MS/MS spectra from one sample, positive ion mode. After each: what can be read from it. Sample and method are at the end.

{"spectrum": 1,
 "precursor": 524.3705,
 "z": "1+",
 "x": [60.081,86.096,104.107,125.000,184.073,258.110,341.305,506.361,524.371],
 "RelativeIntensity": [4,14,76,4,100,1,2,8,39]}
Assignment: Lipid: LPC 18:0 (C26H54NO7P, [M+H]+).
Peak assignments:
  60.081 C3H10N+
  86.096 C5H12N+
  104.107 C5H14NO+
  125.000 C2H6O4P+
  184.073 C5H15NO4P+
  506.361 C26H53NO6P+ (H2O lost)
  524.371 precursor

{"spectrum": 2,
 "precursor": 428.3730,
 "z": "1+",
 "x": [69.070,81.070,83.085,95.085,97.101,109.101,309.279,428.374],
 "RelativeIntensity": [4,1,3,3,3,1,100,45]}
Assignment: Composition C25H50NO4+; not identified further.
Peak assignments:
  309.279 C20H37O2+
  428.374 precursor

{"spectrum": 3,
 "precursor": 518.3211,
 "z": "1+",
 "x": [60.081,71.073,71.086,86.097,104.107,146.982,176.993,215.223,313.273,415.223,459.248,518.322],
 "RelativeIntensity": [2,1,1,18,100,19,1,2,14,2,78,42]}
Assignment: [M+Na]+ of LPC 16:0, C24H50NO7P; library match, given at the level the spectrum supports. Compound class: lysophosphatidylcholine. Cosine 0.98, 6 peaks.
Peak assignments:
  86.097 C5H12N+
  104.107 C5H14NO+
  146.982 C2H5NaO4P+
  176.993 C3H7NaO5P+
  313.273 C19H37O3+
  415.223 C19H37NaO6P+
  459.248 C21H41NaO7P+ (C3H9N lost)
  518.322 precursor

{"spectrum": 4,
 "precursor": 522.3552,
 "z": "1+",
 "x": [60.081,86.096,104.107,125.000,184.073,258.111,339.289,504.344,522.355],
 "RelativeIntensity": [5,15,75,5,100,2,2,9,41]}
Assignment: [M+H]+ of LPC 18:1, C26H52NO7P (rule-based lipid annotation). The chain is known only by its carbons and double bonds.
Peak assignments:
  60.081 C3H10N+
  86.096 C5H12N+
  104.107 C5H14NO+
  125.000 C2H6O4P+
  184.073 C5H15NO4P+
  504.344 C26H51NO6P+ (H2O lost)
  522.355 precursor

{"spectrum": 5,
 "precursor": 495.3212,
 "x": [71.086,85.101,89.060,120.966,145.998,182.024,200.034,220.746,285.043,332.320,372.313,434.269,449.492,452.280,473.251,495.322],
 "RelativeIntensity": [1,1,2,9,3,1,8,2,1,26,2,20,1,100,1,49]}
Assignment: No annotation.

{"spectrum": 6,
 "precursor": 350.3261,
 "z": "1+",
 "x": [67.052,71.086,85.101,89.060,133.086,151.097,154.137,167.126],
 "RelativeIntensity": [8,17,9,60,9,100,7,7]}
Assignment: Likely formula C19H40O4 ([M+NH4]+, ion C19H44NO4+). Class: Organooxygen compounds.
Ranked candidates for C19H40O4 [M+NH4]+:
  0.50 2-[2-(2-tridecoxyethoxy)ethoxy]ethanol, CCCCCCCCCCCCCOCCOCCOCCO
  0.09 2-[2-(2-tridecan-2-yloxyethoxy)ethoxy]ethanol, CCCCCCCCCCCC(C)OCCOCCOCCO
  0.41 other
Peak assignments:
  71.086 C5H11+
  85.101 C6H13+
  151.097 C6H15O4+

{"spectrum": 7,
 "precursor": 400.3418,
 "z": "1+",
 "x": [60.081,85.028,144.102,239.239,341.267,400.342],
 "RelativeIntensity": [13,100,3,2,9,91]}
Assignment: Composition C23H46NO4+; not identified further. Class: Fatty Acyls.
Peak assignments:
  60.081 C3H10N+
  85.028 C4H5O2+
  400.342 precursor

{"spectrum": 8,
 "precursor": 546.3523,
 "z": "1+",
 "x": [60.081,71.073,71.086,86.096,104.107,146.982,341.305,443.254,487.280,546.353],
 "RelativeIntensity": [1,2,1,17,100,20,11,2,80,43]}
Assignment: LPC 18:0, C26H54NO7P, [M+Na]+ (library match). Belongs to lysophosphatidylcholine. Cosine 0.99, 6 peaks.
Peak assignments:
  86.096 C5H12N+
  104.107 C5H14NO+
  146.982 C2H5NaO4P+
  341.305 C21H41O3+
  443.254 C21H41NaO6P+
  487.280 C23H45NaO7P+ (C3H9N lost)
  546.353 precursor

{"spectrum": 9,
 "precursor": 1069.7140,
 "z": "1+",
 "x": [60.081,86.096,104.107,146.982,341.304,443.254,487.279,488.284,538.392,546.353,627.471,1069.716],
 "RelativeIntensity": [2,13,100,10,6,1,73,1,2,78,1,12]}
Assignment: Composition C52H108N2NaO14P2+; not identified further. Class: Glycerophospholipids.
Peak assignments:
  86.096 C5H12N+
  104.107 C5H14NO+
  146.982 C2H5NaO4P+
  341.304 C21H41O3+
  1069.716 precursor

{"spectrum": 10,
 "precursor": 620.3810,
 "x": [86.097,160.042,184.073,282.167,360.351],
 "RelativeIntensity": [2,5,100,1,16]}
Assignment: Unassigned.

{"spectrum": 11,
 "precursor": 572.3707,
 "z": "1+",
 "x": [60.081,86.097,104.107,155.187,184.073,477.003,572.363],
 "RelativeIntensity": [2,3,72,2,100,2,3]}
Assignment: Fragments are those of a lysophosphatidylcholine. Mass fits LPC 22:4, C30H54NO7P, as [M+H]+. The chain is known only by its carbons and double bonds.
Peak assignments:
  104.107 C5H14NO+
  184.073 C5H15NO4P+

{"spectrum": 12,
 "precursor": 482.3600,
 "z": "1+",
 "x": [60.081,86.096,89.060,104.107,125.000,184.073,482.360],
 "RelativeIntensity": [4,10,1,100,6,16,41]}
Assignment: Lipid LPC O-16:0 (C24H52NO6P, [M+H]+), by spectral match. Belongs to ether lysophosphatidylcholine. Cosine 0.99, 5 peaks.
Peak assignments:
  60.081 C3H10N+
  86.096 C5H12N+
  104.107 C5H14NO+
  125.000 C2H6O4P+
  184.073 C5H15NO4P+
  482.360 precursor

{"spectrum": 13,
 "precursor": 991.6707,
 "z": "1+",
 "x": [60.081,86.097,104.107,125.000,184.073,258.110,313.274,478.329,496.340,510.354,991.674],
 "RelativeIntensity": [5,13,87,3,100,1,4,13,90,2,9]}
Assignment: Composition C48H101N2O14P2+; not identified further. Class: Glycerophospholipids.
Peak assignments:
  60.081 C3H10N+
  86.097 C5H12N+
  104.107 C5H14NO+
  184.073 C5H15NO4P+
  478.329 C24H49NO6P+
  496.340 C24H51NO7P+
  991.674 precursor

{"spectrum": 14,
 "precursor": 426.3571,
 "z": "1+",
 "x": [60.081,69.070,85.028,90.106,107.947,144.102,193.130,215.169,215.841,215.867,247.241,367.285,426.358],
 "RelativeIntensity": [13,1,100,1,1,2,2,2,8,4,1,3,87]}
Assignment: acylcarnitine; CAR 18:1; C25H47NO4; [M+H]+.
Peak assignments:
  60.081 C3H10N+
  85.028 C4H5O2+
  426.358 precursor

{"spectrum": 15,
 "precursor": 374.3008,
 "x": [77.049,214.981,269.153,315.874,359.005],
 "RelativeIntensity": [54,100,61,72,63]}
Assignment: Not annotated.

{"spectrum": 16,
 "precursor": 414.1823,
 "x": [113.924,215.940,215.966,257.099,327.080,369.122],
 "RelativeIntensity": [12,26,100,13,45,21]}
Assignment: Not annotated.

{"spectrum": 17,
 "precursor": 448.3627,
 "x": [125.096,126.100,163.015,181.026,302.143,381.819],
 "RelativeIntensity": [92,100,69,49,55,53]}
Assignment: Not annotated.

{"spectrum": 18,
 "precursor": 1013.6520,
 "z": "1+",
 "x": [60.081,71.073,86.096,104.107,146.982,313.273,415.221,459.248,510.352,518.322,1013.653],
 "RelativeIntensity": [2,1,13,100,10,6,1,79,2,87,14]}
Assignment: Composition C48H100N2NaO14P2+; not identified further. Class: Glycerophospholipids.
Peak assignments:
  86.096 C5H12N+
  104.107 C5H14NO+
  146.982 C2H5NaO4P+
  313.273 C19H37O3+
  518.322 C24H50NNaO7P+
  1013.653 precursor

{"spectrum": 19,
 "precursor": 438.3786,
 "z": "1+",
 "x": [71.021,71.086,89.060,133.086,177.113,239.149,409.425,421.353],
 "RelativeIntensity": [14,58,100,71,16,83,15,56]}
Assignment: Likely formula C23H48O6 ([M+NH4]+, ion C23H52NO6+). Class: Organooxygen compounds.
Ranked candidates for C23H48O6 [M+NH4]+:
  0.30 2-[2-[2-[2-(2-tridecoxyethoxy)ethoxy]ethoxy]ethoxy]ethanol, CCCCCCCCCCCCCOCCOCCOCCOCCOCCO
  0.70 other
Peak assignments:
  71.086 C5H11+
  239.149 C10H23O6+
  421.353 C23H49O6+ (NH3 lost)

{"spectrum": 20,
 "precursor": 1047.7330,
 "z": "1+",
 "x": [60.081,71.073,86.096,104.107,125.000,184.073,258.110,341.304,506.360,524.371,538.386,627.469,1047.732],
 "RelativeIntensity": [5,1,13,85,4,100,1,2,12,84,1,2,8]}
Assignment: Composition C52H109N2O14P2+; not identified further. Class: Glycerophospholipids.
Peak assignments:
  60.081 C3H10N+
  86.096 C5H12N+
  104.107 C5H14NO+
  184.073 C5H15NO4P+
  506.360 C26H53NO6P+
  1047.732 precursor

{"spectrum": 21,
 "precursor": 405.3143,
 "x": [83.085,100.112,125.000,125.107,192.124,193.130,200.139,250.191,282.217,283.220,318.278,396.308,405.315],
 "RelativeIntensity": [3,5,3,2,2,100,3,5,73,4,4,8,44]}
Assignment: No annotation.

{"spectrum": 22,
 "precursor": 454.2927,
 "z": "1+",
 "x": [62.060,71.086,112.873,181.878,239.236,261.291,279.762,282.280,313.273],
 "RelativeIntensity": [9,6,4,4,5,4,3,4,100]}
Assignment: [M+H]+ of LPE 16:0, C21H44NO7P (rule-based lipid annotation).
Peak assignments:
  62.060 C2H8NO+
  71.086 C5H11+
  313.273 C19H37O3+

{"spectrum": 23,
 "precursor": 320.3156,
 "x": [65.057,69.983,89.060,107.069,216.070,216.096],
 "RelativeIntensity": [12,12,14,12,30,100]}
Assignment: Unassigned.

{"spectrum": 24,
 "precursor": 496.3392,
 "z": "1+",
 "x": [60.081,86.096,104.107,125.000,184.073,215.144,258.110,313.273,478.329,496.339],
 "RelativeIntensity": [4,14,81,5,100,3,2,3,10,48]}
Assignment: LPC 16:0, C24H50NO7P, [M+H]+; lysophosphatidylcholine by its class-specific fragments. The spectrum gives chain length, not branching or attachment site.
Peak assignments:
  60.081 C3H10N+
  86.096 C5H12N+
  104.107 C5H14NO+
  125.000 C2H6O4P+
  184.073 C5H15NO4P+
  478.329 C24H49NO6P+ (H2O lost)
  496.339 precursor

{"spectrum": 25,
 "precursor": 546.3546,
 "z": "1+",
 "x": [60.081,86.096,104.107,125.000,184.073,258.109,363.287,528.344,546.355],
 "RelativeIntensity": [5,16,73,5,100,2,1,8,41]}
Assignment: Fragments are those of a lysophosphatidylcholine. Mass fits LPC 20:3, C28H52NO7P, as [M+H]+. The chain is known only by its carbons and double bonds.
Peak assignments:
  60.081 C3H10N+
  86.096 C5H12N+
  104.107 C5H14NO+
  125.000 C2H6O4P+
  184.073 C5H15NO4P+
  528.344 C28H51NO6P+ (H2O lost)
  546.355 precursor
